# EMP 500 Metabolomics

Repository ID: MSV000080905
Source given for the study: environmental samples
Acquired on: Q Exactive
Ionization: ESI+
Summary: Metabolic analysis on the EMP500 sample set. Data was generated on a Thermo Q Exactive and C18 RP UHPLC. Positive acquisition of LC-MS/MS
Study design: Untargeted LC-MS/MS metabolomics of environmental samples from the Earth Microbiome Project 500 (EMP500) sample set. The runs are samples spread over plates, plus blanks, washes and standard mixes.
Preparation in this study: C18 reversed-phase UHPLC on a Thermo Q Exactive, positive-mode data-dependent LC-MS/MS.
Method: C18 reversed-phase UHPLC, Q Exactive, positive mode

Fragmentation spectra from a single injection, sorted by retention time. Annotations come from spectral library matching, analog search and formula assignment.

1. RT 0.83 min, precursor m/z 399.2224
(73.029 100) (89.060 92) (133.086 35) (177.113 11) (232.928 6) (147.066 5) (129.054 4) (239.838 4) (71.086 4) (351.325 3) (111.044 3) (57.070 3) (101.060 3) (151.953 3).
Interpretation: Likely formula C17H34O10 ([M+H]+, ion C17H35O10+). Estimated probability 0.92.
Candidates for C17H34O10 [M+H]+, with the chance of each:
  O=COCCOCCOCCOCCOCCOCCOCCOCCO (in silico): 17%
  O=C(O)CCOCCOCCOCCOCCOCCOCCOCCO: 15%
  not listed: 68%
Peaks:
  m/z 73.029 C3H5O2+
  m/z 89.060 C4H9O2+
  m/z 129.054 C6H9O3+
  m/z 133.086 C6H13O3+
  m/z 147.066 C6H11O4+
  m/z 177.113 C8H17O4+

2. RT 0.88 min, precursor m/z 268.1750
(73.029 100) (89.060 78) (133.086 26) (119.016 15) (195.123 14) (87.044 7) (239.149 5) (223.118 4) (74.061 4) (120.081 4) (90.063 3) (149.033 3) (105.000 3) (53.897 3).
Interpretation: Likely formula C11H22O6 ([M+NH4]+, ion C11H26NO6+). Estimated probability 0.98.
Candidates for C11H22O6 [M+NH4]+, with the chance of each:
  CCOCCOCCOCCOCCOC=O (in silico): 10%
  3-[2-[2-[2-(2-hydroxyethoxy)ethoxy]ethoxy]ethoxy]propanal, O=CCCOCCOCCOCCOCCO: 9%
  2-[2-[2-[2-(oxiran-2-ylmethoxy)ethoxy]ethoxy]ethoxy]ethanol, OCCOCCOCCOCCOCC1CO1: 4%
  not listed: 77%
Peaks:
  m/z 73.029 C3H5O2+
  m/z 87.044 C4H7O2+
  m/z 89.060 C4H9O2+
  m/z 133.086 C6H13O3+
  m/z 195.123 C8H19O5+
  m/z 223.118 C9H19O6+
  m/z 239.149 C10H23O6+

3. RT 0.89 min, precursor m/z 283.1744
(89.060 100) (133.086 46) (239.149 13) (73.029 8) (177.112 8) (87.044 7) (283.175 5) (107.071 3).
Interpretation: Level 2: Hexaethylene glycol | C12H26O7 | [M+H]+ | OCCOCCOCCOCCOCCOCCO.
Peaks:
  m/z 87.044 C4H7O2+
  m/z 89.060 C4H9O2+ (*CCOCCO)
  m/z 133.086 C6H13O3+ (*CCOCCOCCO)
  m/z 177.112 C8H17O4+ (*CCOCCOCCOCCO)
  m/z 239.149 C10H23O6+
  m/z 283.175 C12H27O7+ (precursor)

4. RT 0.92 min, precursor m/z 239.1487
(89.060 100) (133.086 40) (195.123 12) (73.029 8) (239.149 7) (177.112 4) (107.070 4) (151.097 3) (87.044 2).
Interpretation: Composition C10H23O6+; not identified further. Likely class: Organooxygen compounds. Possibly formed in the source. Estimated probability 1.00.
Peaks:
  m/z 73.029 C3H5O2+
  m/z 89.060 C4H9O2+
  m/z 133.086 C6H13O3+
  m/z 177.112 C8H17O4+
  m/z 195.123 C8H19O5+
  m/z 239.149 C10H23O6+ (precursor)

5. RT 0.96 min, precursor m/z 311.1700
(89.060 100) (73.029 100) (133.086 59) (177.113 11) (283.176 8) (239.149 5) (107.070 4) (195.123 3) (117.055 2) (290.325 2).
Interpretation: Likely formula C13H26O8 ([M+H]+, ion C13H27O8+). Likely class: Carboxylic acids and derivatives. Estimated probability 0.98.
Candidates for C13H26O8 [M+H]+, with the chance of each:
  O=COCCOCCOCCOCCOCCOCCO: 58%
  O=C(O)CCOCCOCCOCCOCCOCCO: 3%
  not listed: 39%
Peaks:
  m/z 73.029 C3H5O2+
  m/z 89.060 C4H9O2+
  m/z 107.070 C4H11O3+
  m/z 133.086 C6H13O3+
  m/z 177.113 C8H17O4+
  m/z 239.149 C10H23O6+
  m/z 283.176 C12H27O7+

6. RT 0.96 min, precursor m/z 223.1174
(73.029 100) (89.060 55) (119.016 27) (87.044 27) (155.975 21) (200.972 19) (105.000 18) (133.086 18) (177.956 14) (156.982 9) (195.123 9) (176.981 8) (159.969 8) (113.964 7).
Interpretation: Likely formula C9H18O6 ([M+H]+, ion C9H19O6+). Estimated probability 0.97.
Candidates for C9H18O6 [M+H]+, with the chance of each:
  2-[2-[2-(2-hydroxyethoxy)ethoxy]ethoxy]ethyl formate, O=COCCOCCOCCOCCO: 47%
  not listed: 53%
Peaks:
  m/z 73.029 C3H5O2+
  m/z 87.044 C4H7O2+
  m/z 89.060 C4H9O2+
  m/z 133.086 C6H13O3+
  m/z 195.123 C8H19O5+

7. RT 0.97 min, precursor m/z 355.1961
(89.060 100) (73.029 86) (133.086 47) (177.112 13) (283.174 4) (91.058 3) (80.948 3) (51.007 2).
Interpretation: Likely formula C15H30O9 ([M+H]+, ion C15H31O9+). Likely class: Carboxylic acids and derivatives. Estimated probability 0.98.
Candidates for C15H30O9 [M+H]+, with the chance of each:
  O=COCCOCCOCCOCCOCCOCCOCCO (in silico): 22%
  not listed: 78%
Peaks:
  m/z 73.029 C3H5O2+
  m/z 89.060 C4H9O2+
  m/z 133.086 C6H13O3+
  m/z 177.112 C8H17O4+
  m/z 283.174 C12H27O7+

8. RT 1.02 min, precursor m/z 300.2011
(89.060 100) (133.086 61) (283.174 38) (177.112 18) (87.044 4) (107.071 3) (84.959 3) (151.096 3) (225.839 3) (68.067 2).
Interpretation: [M+NH4]+ of C12H26O7: Hexaethylene glycol, OCCOCCOCCOCCOCCOCCO. Likely class: Organooxygen compounds. Estimated probability 0.94.
Candidates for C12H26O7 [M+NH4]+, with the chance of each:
  Hexaethylene glycol, OCCOCCOCCOCCOCCOCCO: 94%
  not listed: 6%
Peaks:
  m/z 89.060 C4H9O2+ (*CCOCCO)
  m/z 133.086 C6H13O3+ (*CCOCCOCCO)
  m/z 283.174 C12H27O7+

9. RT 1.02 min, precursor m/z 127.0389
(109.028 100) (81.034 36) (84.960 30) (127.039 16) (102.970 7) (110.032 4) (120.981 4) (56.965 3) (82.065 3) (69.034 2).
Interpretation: Composition C6H7O3+; not identified further. Estimated probability 1.00.
Peaks:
  m/z 81.034 C5H5O+
  m/z 109.028 C6H5O2+
  m/z 127.039 C6H7O3+ (precursor)

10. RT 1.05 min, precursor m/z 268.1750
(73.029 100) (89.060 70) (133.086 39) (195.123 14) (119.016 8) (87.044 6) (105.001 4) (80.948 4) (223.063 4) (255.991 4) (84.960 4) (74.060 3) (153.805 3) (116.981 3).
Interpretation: Likely formula C11H22O6 ([M+NH4]+, ion C11H26NO6+). Estimated probability 0.97.
Candidates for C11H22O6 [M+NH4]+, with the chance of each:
  CCOCCOCCOCCOCCOC=O (in silico): 10%
  3-[2-[2-[2-(2-hydroxyethoxy)ethoxy]ethoxy]ethoxy]propanal, O=CCCOCCOCCOCCOCCO: 9%
  2-[2-[2-[2-(oxiran-2-ylmethoxy)ethoxy]ethoxy]ethoxy]ethanol, OCCOCCOCCOCCOCC1CO1: 4%
  not listed: 77%
Peaks:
  m/z 73.029 C3H5O2+
  m/z 87.044 C4H7O2+
  m/z 89.060 C4H9O2+
  m/z 133.086 C6H13O3+
  m/z 195.123 C8H19O5+

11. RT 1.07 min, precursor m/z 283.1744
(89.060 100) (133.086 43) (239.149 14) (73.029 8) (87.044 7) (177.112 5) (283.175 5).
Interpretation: Neutral formula C12H26O7 ([M+H]+); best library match Hexaethylene glycol, SMILES OCCOCCOCCOCCOCCOCCO. Class: Organooxygen compounds. Co-elutes with 8, which gives this ion as a fragment: possibly formed in the source.
Peaks:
  m/z 87.044 C4H7O2+
  m/z 89.060 C4H9O2+ (*CCOCCO)
  m/z 133.086 C6H13O3+ (*CCOCCOCCO)
  m/z 177.112 C8H17O4+ (*CCOCCOCCOCCO)
  m/z 239.149 C10H23O6+
  m/z 283.175 C12H27O7+ (precursor)

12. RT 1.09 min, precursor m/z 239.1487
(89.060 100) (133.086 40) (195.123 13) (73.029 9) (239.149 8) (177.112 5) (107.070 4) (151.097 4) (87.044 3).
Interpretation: Composition C10H23O6+; not identified further. Likely class: Organooxygen compounds. Possibly formed in the source. Estimated probability 1.00.
Peaks:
  m/z 73.029 C3H5O2+
  m/z 89.060 C4H9O2+
  m/z 133.086 C6H13O3+
  m/z 177.112 C8H17O4+
  m/z 195.123 C8H19O5+
  m/z 239.149 C10H23O6+ (precursor)

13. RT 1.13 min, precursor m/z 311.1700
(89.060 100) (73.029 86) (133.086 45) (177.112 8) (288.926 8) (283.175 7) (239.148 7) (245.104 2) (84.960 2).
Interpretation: Likely formula C13H26O8 ([M+H]+, ion C13H27O8+). Likely class: Carboxylic acids and derivatives. Estimated probability 0.98.
Candidates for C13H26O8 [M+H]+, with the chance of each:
  O=COCCOCCOCCOCCOCCOCCO: 58%
  O=C(O)CCOCCOCCOCCOCCOCCO: 3%
  not listed: 39%
Peaks:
  m/z 73.029 C3H5O2+
  m/z 89.060 C4H9O2+
  m/z 133.086 C6H13O3+
  m/z 177.112 C8H17O4+
  m/z 239.148 C10H23O6+
  m/z 283.175 C12H27O7+

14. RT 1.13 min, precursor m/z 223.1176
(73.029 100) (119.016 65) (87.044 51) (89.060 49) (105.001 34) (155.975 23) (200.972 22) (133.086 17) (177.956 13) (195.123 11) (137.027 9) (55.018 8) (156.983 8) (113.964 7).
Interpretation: Likely formula C9H18O6 ([M+H]+, ion C9H19O6+). Estimated probability 0.97.
Candidates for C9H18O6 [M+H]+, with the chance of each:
  2-[2-[2-(2-hydroxyethoxy)ethoxy]ethoxy]ethyl formate, O=COCCOCCOCCOCCO: 47%
  not listed: 53%
Peaks:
  m/z 55.018 C3H3O+
  m/z 73.029 C3H5O2+
  m/z 87.044 C4H7O2+
  m/z 89.060 C4H9O2+
  m/z 133.086 C6H13O3+
  m/z 195.123 C8H19O5+

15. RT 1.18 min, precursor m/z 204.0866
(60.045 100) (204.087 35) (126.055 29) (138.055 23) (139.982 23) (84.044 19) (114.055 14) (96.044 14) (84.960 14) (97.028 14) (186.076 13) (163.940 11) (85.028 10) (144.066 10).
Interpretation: Composition C8H14NO5+; not identified further. Estimated probability 1.00.
Peaks:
  m/z 60.045 C2H6NO+
  m/z 84.044 C4H6NO+
  m/z 85.028 C4H5O2+
  m/z 96.044 C5H6NO+
  m/z 97.028 C5H5O2+
  m/z 114.055 C5H8NO2+
  m/z 126.055 C6H8NO2+
  m/z 138.055 C7H8NO2+
  m/z 144.066 C6H10NO3+
  m/z 186.076 C8H12NO4+
  m/z 204.087 C8H14NO5+ (precursor)

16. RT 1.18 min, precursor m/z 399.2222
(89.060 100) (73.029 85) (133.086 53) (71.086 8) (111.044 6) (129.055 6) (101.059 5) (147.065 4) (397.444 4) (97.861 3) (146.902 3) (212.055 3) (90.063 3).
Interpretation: Likely formula C17H34O10 ([M+H]+, ion C17H35O10+). Estimated probability 0.92.
Candidates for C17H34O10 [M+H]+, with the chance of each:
  O=COCCOCCOCCOCCOCCOCCOCCOCCO (in silico): 17%
  O=C(O)CCOCCOCCOCCOCCOCCOCCOCCO: 15%
  not listed: 68%
Peaks:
  m/z 71.086 C5H11+
  m/z 73.029 C3H5O2+
  m/z 89.060 C4H9O2+
  m/z 101.059 C5H9O2+
  m/z 111.044 C6H7O2+
  m/z 129.055 C6H9O3+
  m/z 133.086 C6H13O3+
  m/z 147.065 C6H11O4+

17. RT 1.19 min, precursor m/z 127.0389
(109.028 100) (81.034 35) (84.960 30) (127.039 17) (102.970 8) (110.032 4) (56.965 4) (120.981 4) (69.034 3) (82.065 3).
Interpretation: Composition C6H7O3+; not identified further. Estimated probability 1.00.
Peaks:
  m/z 81.034 C5H5O+
  m/z 109.028 C6H5O2+
  m/z 127.039 C6H7O3+ (precursor)

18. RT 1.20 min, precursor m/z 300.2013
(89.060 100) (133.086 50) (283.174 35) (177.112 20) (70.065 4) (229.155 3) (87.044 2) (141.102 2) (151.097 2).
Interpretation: [M+NH4]+ of C12H26O7: Hexaethylene glycol, OCCOCCOCCOCCOCCOCCO. Likely class: Organooxygen compounds. Estimated probability 0.94.
Candidates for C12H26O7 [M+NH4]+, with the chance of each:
  Hexaethylene glycol, OCCOCCOCCOCCOCCOCCO: 94%
  not listed: 6%
Peaks:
  m/z 89.060 C4H9O2+ (*CCOCCO)
  m/z 133.086 C6H13O3+ (*CCOCCOCCO)
  m/z 283.174 C12H27O7+

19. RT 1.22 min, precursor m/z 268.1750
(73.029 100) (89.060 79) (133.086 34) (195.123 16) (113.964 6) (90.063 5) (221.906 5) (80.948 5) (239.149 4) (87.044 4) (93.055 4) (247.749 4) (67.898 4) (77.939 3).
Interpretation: Likely formula C11H22O6 ([M+NH4]+, ion C11H26NO6+). Estimated probability 0.98.
Candidates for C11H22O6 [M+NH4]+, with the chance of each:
  CCOCCOCCOCCOCCOC=O (in silico): 10%
  3-[2-[2-[2-(2-hydroxyethoxy)ethoxy]ethoxy]ethoxy]propanal, O=CCCOCCOCCOCCOCCO: 9%
  2-[2-[2-[2-(oxiran-2-ylmethoxy)ethoxy]ethoxy]ethoxy]ethanol, OCCOCCOCCOCCOCC1CO1: 4%
  not listed: 77%
Peaks:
  m/z 73.029 C3H5O2+
  m/z 87.044 C4H7O2+
  m/z 89.060 C4H9O2+
  m/z 133.086 C6H13O3+
  m/z 195.123 C8H19O5+
  m/z 239.149 C10H23O6+

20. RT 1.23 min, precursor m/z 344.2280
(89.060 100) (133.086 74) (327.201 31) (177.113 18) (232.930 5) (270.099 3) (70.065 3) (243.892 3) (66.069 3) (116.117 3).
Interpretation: [M+NH4]+ of C14H30O8: heptaethylene glycol, OCCOCCOCCOCCOCCOCCOCCO. Likely class: Organooxygen compounds. Estimated probability 0.95.
Candidates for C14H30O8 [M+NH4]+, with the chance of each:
  heptaethylene glycol, OCCOCCOCCOCCOCCOCCOCCO: 95%
  not listed: 5%
Peaks:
  m/z 89.060 C4H9O2+ (*CCOCCO)
  m/z 133.086 C6H13O3+ (*CCOCCOCCO)
  m/z 177.113 C8H17O4+ (*CCOCCOCCOCCO)
  m/z 327.201 C14H31O8+
